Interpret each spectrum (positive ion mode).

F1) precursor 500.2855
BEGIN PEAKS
145.101, 1.00
229.159, 0.96 C16H21O+
211.148, 0.88 C16H19+
131.086, 0.88 C10H11+
321.206, 0.48 C19H29O4+
187.148, 0.42 C14H19+
133.101, 0.36 C10H13+
169.101, 0.36 C13H13+
119.086, 0.33 C9H11+
143.086, 0.32 C11H11+
81.071, 0.32 C6H9+
91.055, 0.31 C7H7+
117.070, 0.30 C9H9+
201.164, 0.30 C15H21+
105.070, 0.28 C8H9+
129.070, 0.23 C10H9+
183.117, 0.23 C14H15+
185.133, 0.22 C14H17+
END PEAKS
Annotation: Composition C25H42NO9+; not identified further. (p = 0.99). RT = 9.3 min

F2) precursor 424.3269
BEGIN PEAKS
107.071, 1.00 C4H11O3+
261.242, 0.72 C15H33O3+
89.060, 0.65 C4H9O2+
75.045, 0.36 C3H7O2+
85.102, 0.14 C6H13+
85.029, 0.06 C4H5O2+
129.055, 0.03
111.044, 0.03
119.086, 0.02
END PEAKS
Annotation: C21H46NO7+; most likely C21H42O7 as [M+NH4]+. No structure assigned. (p = 0.90). RT = 10.1 min

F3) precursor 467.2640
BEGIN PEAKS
91.055, 1.00 C7H7+
105.070, 0.69 C8H9+
133.101, 0.68 C10H13+
79.055, 0.51 C6H7+
119.086, 0.50 C9H11+
305.212, 0.49 C19H29O3+
97.029, 0.48 C5H5O2+
93.070, 0.48 C7H9+
81.071, 0.47 C6H9+
121.101, 0.46 C9H13+
85.029, 0.46 C4H5O2+
131.086, 0.42 C10H11+
91.040, 0.38 C3H7O3+
95.086, 0.37 C7H11+
145.101, 0.36
184.074, 0.34 C9H12O4+•
107.086, 0.31 C8H11+
171.117, 0.28 C13H15+
END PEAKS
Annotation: Best formula C25H38O8 as [M+H]+; not identified further. RT = 9.2 min

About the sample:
Source given for the study: environmental samples
Acquired on: Q Exactive
Preparation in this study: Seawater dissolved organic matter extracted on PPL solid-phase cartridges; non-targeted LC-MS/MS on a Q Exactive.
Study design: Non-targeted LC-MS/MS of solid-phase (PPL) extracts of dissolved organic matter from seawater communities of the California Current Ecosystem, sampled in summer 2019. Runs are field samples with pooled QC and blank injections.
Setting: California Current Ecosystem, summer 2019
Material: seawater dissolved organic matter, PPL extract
Extract: PPL solid-phase extraction
Project: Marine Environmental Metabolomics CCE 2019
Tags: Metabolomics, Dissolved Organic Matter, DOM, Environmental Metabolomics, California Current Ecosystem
